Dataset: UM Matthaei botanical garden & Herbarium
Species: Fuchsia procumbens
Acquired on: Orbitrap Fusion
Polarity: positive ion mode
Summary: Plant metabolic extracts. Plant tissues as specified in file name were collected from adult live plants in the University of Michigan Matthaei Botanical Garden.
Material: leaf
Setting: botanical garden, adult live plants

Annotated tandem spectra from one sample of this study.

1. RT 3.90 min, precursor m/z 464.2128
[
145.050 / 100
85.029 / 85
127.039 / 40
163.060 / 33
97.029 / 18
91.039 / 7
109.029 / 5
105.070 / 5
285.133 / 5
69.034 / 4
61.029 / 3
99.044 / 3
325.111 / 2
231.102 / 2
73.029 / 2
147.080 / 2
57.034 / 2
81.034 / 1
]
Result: Likely formula C20H30O11 ([M+NH4]+, ion C20H34NO11+). Class: Organooxygen compounds.
Peaks: m/z 85.029 C4H5O2+ | m/z 91.039 C3H7O3+ | m/z 97.029 C5H5O2+ | m/z 105.070 C8H9+ | m/z 109.029 C6H5O2+ | m/z 127.039 C6H7O3+ | m/z 145.050 C6H9O4+ | m/z 163.060 C6H11O5+ | m/z 285.133 C14H21O6+
Structure candidates for C20H30O11 [M+NH4]+, most likely first: OCC1OC(OCC2OC(OCCc3ccccc3)C(O)C(O)C2O)C(O)C(O)C1O (0.13) | Phenethyl sophoroside, OCC1OC(OC2C(OCCc3ccccc3)OC(CO)C(O)C2O)C(O)C(O)C1O (0.07) | none of these (0.80)

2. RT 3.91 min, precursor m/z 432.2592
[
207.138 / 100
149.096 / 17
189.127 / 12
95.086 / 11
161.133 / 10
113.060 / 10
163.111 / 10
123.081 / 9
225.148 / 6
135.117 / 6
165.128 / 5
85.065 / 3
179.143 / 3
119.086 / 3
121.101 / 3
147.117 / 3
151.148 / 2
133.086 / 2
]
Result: Likely formula C21H34O8 ([M+NH4]+, ion C21H38NO8+).
Peaks: m/z 95.086 C7H11+ | m/z 113.060 C6H9O2+ | m/z 123.081 C8H11O+ | m/z 135.117 C10H15+ | m/z 149.096 C10H13O+ | m/z 161.133 C12H17+ | m/z 163.111 C11H15O+ | m/z 165.128 C11H17O+ | m/z 189.127 C13H17O+ | m/z 207.138 C13H19O2+

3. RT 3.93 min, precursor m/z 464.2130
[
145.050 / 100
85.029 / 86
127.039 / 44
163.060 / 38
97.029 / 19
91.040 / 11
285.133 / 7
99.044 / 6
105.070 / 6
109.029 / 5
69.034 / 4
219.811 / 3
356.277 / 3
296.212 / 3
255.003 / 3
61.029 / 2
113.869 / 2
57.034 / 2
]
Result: Likely formula C20H30O11 ([M+NH4]+, ion C20H34NO11+). Class: Organooxygen compounds.
Peaks: m/z 85.029 C4H5O2+ | m/z 91.040 C3H7O3+ | m/z 97.029 C5H5O2+ | m/z 99.044 C5H7O2+ | m/z 105.070 C8H9+ | m/z 109.029 C6H5O2+ | m/z 127.039 C6H7O3+ | m/z 145.050 C6H9O4+ | m/z 163.060 C6H11O5+ | m/z 285.133 C14H21O6+
Structure candidates for C20H30O11 [M+NH4]+, most likely first: OCC1OC(OCC2OC(OCCc3ccccc3)C(O)C(O)C2O)C(O)C(O)C1O (0.13) | Phenethyl sophoroside, OCC1OC(OC2C(OCCc3ccccc3)OC(CO)C(O)C2O)C(O)C(O)C1O (0.07) | none of these (0.80)

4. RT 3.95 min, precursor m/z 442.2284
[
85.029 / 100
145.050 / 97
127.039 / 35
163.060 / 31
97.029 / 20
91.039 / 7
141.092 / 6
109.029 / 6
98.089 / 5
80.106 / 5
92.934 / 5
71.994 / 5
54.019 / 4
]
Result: Likely formula C18H32O11 ([M+NH4]+, ion C18H36NO11+). Class: Fatty Acyls.
Peaks: m/z 85.029 C4H5O2+ | m/z 91.039 C3H7O3+ | m/z 97.029 C5H5O2+ | m/z 109.029 C6H5O2+ | m/z 127.039 C6H7O3+ | m/z 141.092 C8H13O2+ | m/z 145.050 C6H9O4+ | m/z 163.060 C6H11O5+

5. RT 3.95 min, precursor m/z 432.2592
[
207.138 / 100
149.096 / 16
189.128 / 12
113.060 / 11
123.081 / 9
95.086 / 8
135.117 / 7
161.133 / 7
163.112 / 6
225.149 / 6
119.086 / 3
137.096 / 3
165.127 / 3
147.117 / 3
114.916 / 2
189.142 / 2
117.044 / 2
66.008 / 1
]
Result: Likely formula C21H34O8 ([M+NH4]+, ion C21H38NO8+).
Peaks: m/z 95.086 C7H11+ | m/z 113.060 C6H9O2+ | m/z 123.081 C8H11O+ | m/z 135.117 C10H15+ | m/z 149.096 C10H13O+ | m/z 161.133 C12H17+ | m/z 163.112 C11H15O+ | m/z 189.128 C13H17O+ | m/z 207.138 C13H19O2+ | m/z 225.149 C13H21O3+

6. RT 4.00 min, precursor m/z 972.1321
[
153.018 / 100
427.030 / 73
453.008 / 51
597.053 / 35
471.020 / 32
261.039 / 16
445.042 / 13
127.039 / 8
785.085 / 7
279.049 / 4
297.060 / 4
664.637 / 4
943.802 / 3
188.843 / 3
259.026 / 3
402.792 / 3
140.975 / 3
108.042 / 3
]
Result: Composition C41H34NO27+; not identified further. Class: Tannins.
Peaks: m/z 127.039 C6H7O3+ | m/z 153.018 C7H5O4+ | m/z 261.039 C13H9O6+ | m/z 279.049 C13H11O7+ | m/z 297.060 C13H13O8+ | m/z 427.030 C20H11O11+ | m/z 471.020 C21H11O13+ | m/z 597.053 C27H17O16+ | m/z 785.085 C34H25O22+

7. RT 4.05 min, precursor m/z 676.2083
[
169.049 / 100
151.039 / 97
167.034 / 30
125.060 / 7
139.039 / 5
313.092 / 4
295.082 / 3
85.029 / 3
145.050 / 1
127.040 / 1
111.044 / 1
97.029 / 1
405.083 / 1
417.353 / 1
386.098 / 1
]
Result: Likely formula C28H34O18 ([M+NH4]+, ion C28H38NO18+).
Peaks: m/z 125.060 C7H9O2+ | m/z 139.039 C7H7O3+ | m/z 151.039 C8H7O3+ | m/z 167.034 C8H7O4+ | m/z 169.049 C8H9O4+ | m/z 313.092 C14H17O8+

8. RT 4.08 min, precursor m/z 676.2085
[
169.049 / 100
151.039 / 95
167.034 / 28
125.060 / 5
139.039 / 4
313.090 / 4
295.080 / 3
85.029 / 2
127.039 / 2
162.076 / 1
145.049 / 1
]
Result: Likely formula C28H34O18 ([M+NH4]+, ion C28H38NO18+).
Peaks: m/z 125.060 C7H9O2+ | m/z 139.039 C7H7O3+ | m/z 151.039 C8H7O3+ | m/z 167.034 C8H7O4+ | m/z 169.049 C8H9O4+

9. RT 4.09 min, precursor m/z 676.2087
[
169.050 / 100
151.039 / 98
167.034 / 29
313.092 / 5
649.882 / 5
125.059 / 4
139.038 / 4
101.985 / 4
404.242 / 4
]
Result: Likely formula C28H34O18 ([M+NH4]+, ion C28H38NO18+).
Peaks: m/z 125.059 C7H9O2+ | m/z 139.038 C7H7O3+ | m/z 151.039 C8H7O3+ | m/z 167.034 C8H7O4+ | m/z 169.050 C8H9O4+ | m/z 313.092 C14H17O8+

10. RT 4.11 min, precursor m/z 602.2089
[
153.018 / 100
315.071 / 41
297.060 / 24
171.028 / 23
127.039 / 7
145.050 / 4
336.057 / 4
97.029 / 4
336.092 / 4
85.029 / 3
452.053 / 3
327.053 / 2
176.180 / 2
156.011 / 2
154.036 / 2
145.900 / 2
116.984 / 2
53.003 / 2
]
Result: Likely formula C26H32O15 ([M+NH4]+, ion C26H36NO15+).
Peaks: m/z 127.039 C6H7O3+ | m/z 145.050 C6H9O4+ | m/z 153.018 C7H5O4+ | m/z 171.028 C7H7O5+ | m/z 297.060 C13H13O8+ | m/z 315.071 C13H15O9+ | m/z 336.057 C11H14NO11+

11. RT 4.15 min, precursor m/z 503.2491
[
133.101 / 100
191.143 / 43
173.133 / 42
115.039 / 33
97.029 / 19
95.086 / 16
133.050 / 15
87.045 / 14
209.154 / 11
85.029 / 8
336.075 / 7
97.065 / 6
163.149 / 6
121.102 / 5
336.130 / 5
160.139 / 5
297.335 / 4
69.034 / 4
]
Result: Composition C24H39O11+; not identified further. Class: Prenol lipids.
Peaks: m/z 69.034 C4H5O+ | m/z 85.029 C4H5O2+ | m/z 87.045 C4H7O2+ | m/z 95.086 C7H11+ | m/z 97.029 C5H5O2+ | m/z 97.065 C6H9O+ | m/z 115.039 C5H7O3+ | m/z 121.102 C9H13+ | m/z 133.050 C5H9O4+ | m/z 133.101 C10H13+ | m/z 163.149 C12H19+ | m/z 173.133 C13H17+ | m/z 191.143 C13H19O+ | m/z 209.154 C13H21O2+
Structure candidates for C24H38O11 [M+H]+, most likely first: CC(=O)C=CC1=C(C)CC(OC2OC(COC3OCC(O)(CO)C3O)C(O)C(O)C2O)CC1(C)C (0.16) | CC1=C(C=CC(C)OC2OC(CO)C(O)C(O)C2OC2OCC(O)(CO)C2O)C(C)(C)CC(=O)C1 (0.05) | none of these (0.79)

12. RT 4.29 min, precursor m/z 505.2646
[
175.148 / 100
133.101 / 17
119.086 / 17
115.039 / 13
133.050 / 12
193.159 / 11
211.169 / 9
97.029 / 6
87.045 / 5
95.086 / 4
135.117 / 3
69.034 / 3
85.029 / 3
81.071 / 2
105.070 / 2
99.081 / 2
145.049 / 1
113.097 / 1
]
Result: Composition C24H41O11+; not identified further.
Peaks: m/z 87.045 C4H7O2+ | m/z 97.029 C5H5O2+ | m/z 115.039 C5H7O3+ | m/z 119.086 C9H11+ | m/z 133.050 C5H9O4+ | m/z 133.101 C10H13+ | m/z 175.148 C13H19+ | m/z 193.159 C13H21O+ | m/z 211.169 C13H23O2+

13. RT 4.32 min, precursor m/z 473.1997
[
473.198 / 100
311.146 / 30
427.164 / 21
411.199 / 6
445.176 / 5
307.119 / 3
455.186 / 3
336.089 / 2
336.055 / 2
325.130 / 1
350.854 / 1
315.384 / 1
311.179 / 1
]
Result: Likely formula C20H34O11 ([M+Na]+, ion C20H34NaO11+).
Peaks: m/z 311.146 C14H24NaO6+ | m/z 411.199 C19H32NaO8+ (loss of CH2O3) | m/z 473.198 C20H34NaO11+ (precursor)
Structure candidates for C20H34O11 [M+Na]+, most likely first: CC(CC=CCC(C)C(CC(=O)O)OC1OC(CO)C(O)C(O)C1O)C(O)CC(=O)O (0.24) | none of these (0.76)

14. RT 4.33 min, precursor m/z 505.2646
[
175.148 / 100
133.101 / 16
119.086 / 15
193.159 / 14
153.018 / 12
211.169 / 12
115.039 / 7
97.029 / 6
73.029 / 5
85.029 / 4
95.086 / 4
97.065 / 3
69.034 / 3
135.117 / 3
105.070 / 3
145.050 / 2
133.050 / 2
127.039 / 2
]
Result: Composition C24H41O11+; not identified further.
Peaks: m/z 73.029 C3H5O2+ | m/z 85.029 C4H5O2+ | m/z 97.029 C5H5O2+ | m/z 115.039 C5H7O3+ | m/z 119.086 C9H11+ | m/z 133.101 C10H13+ | m/z 153.018 C7H5O4+ | m/z 175.148 C13H19+ | m/z 193.159 C13H21O+ | m/z 211.169 C13H23O2+

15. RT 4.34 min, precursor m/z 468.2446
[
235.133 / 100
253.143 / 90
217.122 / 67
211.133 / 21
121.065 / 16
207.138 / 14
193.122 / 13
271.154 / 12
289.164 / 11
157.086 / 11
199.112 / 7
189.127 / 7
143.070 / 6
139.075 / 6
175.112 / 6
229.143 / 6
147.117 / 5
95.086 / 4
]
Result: Likely formula C20H34O11 ([M+NH4]+, ion C20H38NO11+).
Peaks: m/z 121.065 C8H9O+ | m/z 139.075 C8H11O2+ | m/z 143.070 C7H11O3+ | m/z 147.117 C11H15+ | m/z 157.086 C8H13O3+ | m/z 175.112 C12H15O+ | m/z 189.127 C13H17O+ | m/z 193.122 C12H17O2+ | m/z 199.112 C14H15O+ | m/z 207.138 C13H19O2+ | m/z 211.133 C12H19O3+ | m/z 217.122 C14H17O2+ | m/z 229.143 C12H21O4+ | m/z 235.133 C14H19O3+ | m/z 253.143 C14H21O4+ | m/z 271.154 C14H23O5+ | m/z 289.164 C14H25O6+

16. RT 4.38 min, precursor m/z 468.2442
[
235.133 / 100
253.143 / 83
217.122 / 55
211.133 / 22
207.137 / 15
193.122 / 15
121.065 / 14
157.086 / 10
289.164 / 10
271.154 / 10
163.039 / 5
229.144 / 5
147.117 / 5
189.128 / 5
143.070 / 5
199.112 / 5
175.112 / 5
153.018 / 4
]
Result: Likely formula C20H34O11 ([M+NH4]+, ion C20H38NO11+).
Peaks: m/z 121.065 C8H9O+ | m/z 143.070 C7H11O3+ | m/z 147.117 C11H15+ | m/z 153.018 C7H5O4+ | m/z 157.086 C8H13O3+ | m/z 163.039 C9H7O3+ | m/z 175.112 C12H15O+ | m/z 189.128 C13H17O+ | m/z 193.122 C12H17O2+ | m/z 199.112 C14H15O+ | m/z 211.133 C12H19O3+ | m/z 217.122 C14H17O2+ | m/z 229.144 C12H21O4+ | m/z 235.133 C14H19O3+ | m/z 253.143 C14H21O4+ | m/z 271.154 C14H23O5+ | m/z 289.164 C14H25O6+

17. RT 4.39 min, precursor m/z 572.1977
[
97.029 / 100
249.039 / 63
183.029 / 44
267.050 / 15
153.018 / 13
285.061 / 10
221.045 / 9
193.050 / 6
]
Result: Likely formula C25H30O14 ([M+NH4]+, ion C25H34NO14+).
Peaks: m/z 97.029 C5H5O2+ | m/z 153.018 C7H5O4+ | m/z 183.029 C8H7O5+ | m/z 193.050 C10H9O4+ | m/z 221.045 C11H9O5+ | m/z 249.039 C12H9O6+ | m/z 267.050 C12H11O7+ | m/z 285.061 C12H13O8+

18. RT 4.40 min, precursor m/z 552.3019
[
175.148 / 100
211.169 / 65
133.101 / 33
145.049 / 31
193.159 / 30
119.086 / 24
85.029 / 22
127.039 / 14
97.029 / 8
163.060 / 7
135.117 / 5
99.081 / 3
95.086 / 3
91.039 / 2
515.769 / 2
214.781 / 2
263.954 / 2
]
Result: Likely formula C25H42O12 ([M+NH4]+, ion C25H46NO12+). Class: Prenol lipids.
Peaks: m/z 85.029 C4H5O2+ | m/z 97.029 C5H5O2+ | m/z 119.086 C9H11+ | m/z 127.039 C6H7O3+ | m/z 133.101 C10H13+ | m/z 135.117 C10H15+ | m/z 145.049 C6H9O4+ | m/z 163.060 C6H11O5+ | m/z 175.148 C13H19+ | m/z 193.159 C13H21O+ | m/z 211.169 C13H23O2+
Structure candidates for C25H42O12 [M+NH4]+, most likely first: CC1=C(C=CC(C)OC2OC(CO)C(O)C(O)C2O)C(C)(C)CC(OC2OC(CO)C(O)C(O)C2O)C1 (0.22) | 3-hydroxy-beta-ionol 3-[glucosyl-(1->6)-glucoside], CC1=C(C=CC(C)O)C(C)(C)CC(OC2OC(COC3OC(CO)C(O)C(O)C3O)C(O)C(O)C2O)C1 (0.06) | none of these (0.72)

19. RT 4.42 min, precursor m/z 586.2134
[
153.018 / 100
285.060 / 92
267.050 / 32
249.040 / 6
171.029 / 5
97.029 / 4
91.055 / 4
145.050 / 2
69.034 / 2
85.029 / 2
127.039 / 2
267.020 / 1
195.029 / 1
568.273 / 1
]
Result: Likely formula C26H32O14 ([M+NH4]+, ion C26H36NO14+). Class: Benzene and substituted derivatives.
Peaks: m/z 97.029 C5H5O2+ | m/z 153.018 C7H5O4+ | m/z 171.029 C7H7O5+ | m/z 249.040 C12H9O6+ | m/z 267.050 C12H11O7+ | m/z 285.060 C12H13O8+

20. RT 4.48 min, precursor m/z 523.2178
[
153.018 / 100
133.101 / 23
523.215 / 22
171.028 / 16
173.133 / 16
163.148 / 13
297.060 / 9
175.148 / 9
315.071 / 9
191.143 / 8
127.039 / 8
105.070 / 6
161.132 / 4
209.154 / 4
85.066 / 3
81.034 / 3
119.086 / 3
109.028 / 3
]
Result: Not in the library, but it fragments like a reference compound (CC1=C(CCC(C)OC2OC(COC(=O)c3cc(O)c(O)c(O)c3)C(O)C(O)C2O)C(C)(C)CC(=O)C1) offset by -2.0157 = -H2. 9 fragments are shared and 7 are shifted. Formula C26H34O11, [M+H]+. The formula is firmer than the structure.
Peaks: m/z 81.034 C5H5O+ | m/z 105.070 C8H9+ | m/z 109.028 C6H5O2+ | m/z 119.086 C9H11+ | m/z 127.039 C6H7O3+ | m/z 133.101 C10H13+ | m/z 153.018 C7H5O4+ | m/z 163.148 C12H19+ | m/z 171.028 C7H7O5+ | m/z 173.133 C13H17+ | m/z 175.148 C13H19+ | m/z 191.143 C13H19O+ | m/z 209.154 C13H21O2+ | m/z 297.060 C13H13O8+ | m/z 315.071 C13H15O9+ | m/z 523.215 C26H35O11+ (precursor)

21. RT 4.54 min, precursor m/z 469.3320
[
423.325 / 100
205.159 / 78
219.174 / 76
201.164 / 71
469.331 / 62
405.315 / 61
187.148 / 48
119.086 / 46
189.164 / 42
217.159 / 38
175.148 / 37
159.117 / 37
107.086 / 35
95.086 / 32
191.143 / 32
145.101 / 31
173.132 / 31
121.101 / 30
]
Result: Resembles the [M+H]+ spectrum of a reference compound (C=C(C)C1CCC2(C(=O)O)CCC3(C)C(CCC4C5(C)CCC(=O)C(C)(C)C5C(O)CC43C)C12, m/z 471.3469); the precursor differs by -H2. 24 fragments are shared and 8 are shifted. So [M+H]+ of C30H44O4. The formula is firmer than the structure.
Peaks: m/z 95.086 C7H11+ | m/z 107.086 C8H11+ | m/z 119.086 C9H11+ | m/z 121.101 C9H13+ | m/z 145.101 C11H13+ | m/z 159.117 C12H15+ | m/z 173.132 C13H17+ | m/z 175.148 C13H19+ | m/z 187.148 C14H19+ | m/z 189.164 C14H21+ | m/z 191.143 C13H19O+ | m/z 201.164 C15H21+ | m/z 205.159 C14H21O+ | m/z 217.159 C15H21O+ | m/z 219.174 C15H23O+ | m/z 405.315 C29H41O+ (loss of CH2O2 + H2O) | m/z 469.331 C30H45O4+ (precursor)

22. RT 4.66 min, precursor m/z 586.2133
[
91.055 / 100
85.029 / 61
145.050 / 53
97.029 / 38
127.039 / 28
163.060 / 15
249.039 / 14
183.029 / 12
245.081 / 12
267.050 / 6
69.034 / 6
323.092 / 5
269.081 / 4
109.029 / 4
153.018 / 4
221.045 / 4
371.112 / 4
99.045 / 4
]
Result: Likely formula C26H32O14 ([M+NH4]+, ion C26H36NO14+).
Peaks: m/z 69.034 C4H5O+ | m/z 85.029 C4H5O2+ | m/z 91.055 C7H7+ | m/z 97.029 C5H5O2+ | m/z 109.029 C6H5O2+ | m/z 127.039 C6H7O3+ | m/z 145.050 C6H9O4+ | m/z 153.018 C7H5O4+ | m/z 163.060 C6H11O5+ | m/z 183.029 C8H7O5+ | m/z 245.081 C14H13O4+ | m/z 249.039 C12H9O6+ | m/z 267.050 C12H11O7+ | m/z 269.081 C16H13O4+

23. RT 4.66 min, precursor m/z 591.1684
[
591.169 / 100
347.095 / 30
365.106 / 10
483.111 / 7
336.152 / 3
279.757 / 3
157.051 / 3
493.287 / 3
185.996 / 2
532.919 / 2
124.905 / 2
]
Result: Likely formula C26H32O14 ([M+Na]+, ion C26H32NaO14+).
Peaks: m/z 347.095 C12H20NaO10+ | m/z 365.106 C12H22NaO11+ | m/z 483.111 C19H24NaO13+ | m/z 591.169 C26H32NaO14+ (precursor)
Structure candidates for C26H32O14 [M+Na]+, most likely first: O=C(OCc1ccccc1)c1c(O)cccc1OC1OC(COC2OC(CO)C(O)C(O)C2O)C(O)C(O)C1O (in silico) (0.13) | none of these (0.87)

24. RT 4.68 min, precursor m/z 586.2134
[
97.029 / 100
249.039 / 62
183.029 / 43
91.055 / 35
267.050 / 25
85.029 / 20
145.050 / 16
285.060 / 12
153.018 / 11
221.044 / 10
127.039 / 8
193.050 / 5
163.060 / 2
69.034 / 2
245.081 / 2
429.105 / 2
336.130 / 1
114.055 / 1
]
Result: Likely formula C26H32O14 ([M+NH4]+, ion C26H36NO14+).
Peaks: m/z 85.029 C4H5O2+ | m/z 91.055 C7H7+ | m/z 97.029 C5H5O2+ | m/z 127.039 C6H7O3+ | m/z 145.050 C6H9O4+ | m/z 153.018 C7H5O4+ | m/z 183.029 C8H7O5+ | m/z 193.050 C10H9O4+ | m/z 221.044 C11H9O5+ | m/z 249.039 C12H9O6+ | m/z 267.050 C12H11O7+ | m/z 285.060 C12H13O8+

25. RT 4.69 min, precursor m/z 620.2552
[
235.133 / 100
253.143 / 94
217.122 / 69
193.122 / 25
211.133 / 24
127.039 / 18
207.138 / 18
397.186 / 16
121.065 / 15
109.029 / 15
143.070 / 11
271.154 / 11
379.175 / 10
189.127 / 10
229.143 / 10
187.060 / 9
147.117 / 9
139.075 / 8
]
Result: Formula C27H38O15 ([M+NH4]+), rings plus double bonds: 9. No structure assigned.
Peaks: m/z 109.029 C6H5O2+ | m/z 121.065 C8H9O+ | m/z 127.039 C6H7O3+ | m/z 139.075 C8H11O2+ | m/z 143.070 C7H11O3+ | m/z 147.117 C11H15+ | m/z 187.060 C8H11O5+ | m/z 189.127 C13H17O+ | m/z 193.122 C12H17O2+ | m/z 207.138 C13H19O2+ | m/z 211.133 C12H19O3+ | m/z 217.122 C14H17O2+ | m/z 229.143 C12H21O4+ | m/z 235.133 C14H19O3+ | m/z 253.143 C14H21O4+ | m/z 271.154 C14H23O5+ | m/z 379.175 C20H27O7+ | m/z 397.186 C20H29O8+

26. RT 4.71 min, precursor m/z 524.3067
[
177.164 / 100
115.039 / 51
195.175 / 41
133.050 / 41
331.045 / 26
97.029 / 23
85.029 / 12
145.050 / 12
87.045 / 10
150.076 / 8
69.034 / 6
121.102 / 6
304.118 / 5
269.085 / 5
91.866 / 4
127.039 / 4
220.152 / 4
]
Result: Level 2: C24H42O11 | [M+NH4]+ | CC(O)C=CC1C(C)CC(OC2OC(COC3OCC(O)(CO)C3O)C(O)C(O)C2O)CC1(C)C Isomers are not excluded. Belongs to Lipids and lipid-like molecules > Prenol lipids.
Peaks: m/z 85.029 C4H5O2+ | m/z 87.045 C4H7O2+ | m/z 97.029 C5H5O2+ | m/z 115.039 C5H7O3+ | m/z 121.102 C9H13+ | m/z 127.039 C6H7O3+ | m/z 133.050 C5H9O4+ | m/z 145.050 C6H9O4+ | m/z 150.076 C5H12NO4+ | m/z 177.164 C13H21+ | m/z 195.175 C13H23O+

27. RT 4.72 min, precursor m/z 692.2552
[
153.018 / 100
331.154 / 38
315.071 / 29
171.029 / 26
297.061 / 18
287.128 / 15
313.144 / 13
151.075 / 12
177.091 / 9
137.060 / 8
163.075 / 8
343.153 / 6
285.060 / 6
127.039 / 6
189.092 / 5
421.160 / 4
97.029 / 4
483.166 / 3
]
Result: Likely formula C33H38O15 ([M+NH4]+, ion C33H42NO15+). Class: 2-arylbenzofuran flavonoids.
Peaks: m/z 127.039 C6H7O3+ | m/z 137.060 C8H9O2+ | m/z 151.075 C9H11O2+ | m/z 153.018 C7H5O4+ | m/z 163.075 C10H11O2+ | m/z 171.029 C7H7O5+ | m/z 177.091 C11H13O2+ | m/z 189.092 C12H13O2+ | m/z 285.060 C12H13O8+ | m/z 287.128 C17H19O4+ | m/z 297.061 C13H13O8+ | m/z 313.144 C19H21O4+ | m/z 315.071 C13H15O9+ | m/z 331.154 C19H23O5+ | m/z 343.153 C20H23O5+

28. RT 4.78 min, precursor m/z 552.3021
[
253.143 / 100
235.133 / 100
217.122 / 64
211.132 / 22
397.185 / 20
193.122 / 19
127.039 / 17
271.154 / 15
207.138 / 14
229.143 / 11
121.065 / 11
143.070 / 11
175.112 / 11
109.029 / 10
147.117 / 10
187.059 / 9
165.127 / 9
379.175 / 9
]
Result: Likely formula C25H42O12 ([M+NH4]+, ion C25H46NO12+).
Peaks: m/z 109.029 C6H5O2+ | m/z 121.065 C8H9O+ | m/z 127.039 C6H7O3+ | m/z 143.070 C7H11O3+ | m/z 147.117 C11H15+ | m/z 165.127 C11H17O+ | m/z 175.112 C12H15O+ | m/z 187.059 C8H11O5+ | m/z 193.122 C12H17O2+ | m/z 207.138 C13H19O2+ | m/z 211.132 C12H19O3+ | m/z 217.122 C14H17O2+ | m/z 229.143 C12H21O4+ | m/z 235.133 C14H19O3+ | m/z 253.143 C14H21O4+ | m/z 271.154 C14H23O5+

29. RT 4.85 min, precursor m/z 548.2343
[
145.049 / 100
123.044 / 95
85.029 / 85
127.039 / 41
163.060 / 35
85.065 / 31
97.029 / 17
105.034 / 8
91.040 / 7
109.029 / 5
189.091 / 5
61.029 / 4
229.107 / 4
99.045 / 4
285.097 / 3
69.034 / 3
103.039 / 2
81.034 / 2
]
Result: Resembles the [M+NH4]+ spectrum of Glucopyranoside, 2-hydroxy-4-(2-propen-1-yl)phenyl 6-O-beta-D-glucopyranosyl- (CC=Cc1ccc(OC2OC(COC3OC(CO)C(O)C(O)C3O)C(O)C(O)C2O)c(O)c1, m/z 492.2076); the precursor differs by +C3H4O. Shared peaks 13, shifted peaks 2. Likely C24H34O13, observed as [M+NH4]+. The scaffold is a hypothesis.
Peaks: m/z 81.034 C5H5O+ | m/z 85.029 C4H5O2+ | m/z 91.040 C3H7O3+ | m/z 97.029 C5H5O2+ | m/z 99.045 C5H7O2+ | m/z 103.039 C4H7O3+ | m/z 109.029 C6H5O2+ | m/z 123.044 C7H7O2+ | m/z 127.039 C6H7O3+ | m/z 145.049 C6H9O4+ | m/z 163.060 C6H11O5+ | m/z 189.091 C12H13O2+
